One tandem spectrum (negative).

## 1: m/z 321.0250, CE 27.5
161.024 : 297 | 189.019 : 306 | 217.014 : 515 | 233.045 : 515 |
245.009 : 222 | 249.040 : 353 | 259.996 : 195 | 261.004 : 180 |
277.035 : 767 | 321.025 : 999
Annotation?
Ion formula C14H9O9-; adduct and structure open. Estimated probability 1.00.
Peaks:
  321.025 precursor
  277.035 C13H9O7-
  249.040 C12H9O6-
  233.045 C12H9O5-
  161.024 C9H5O3-
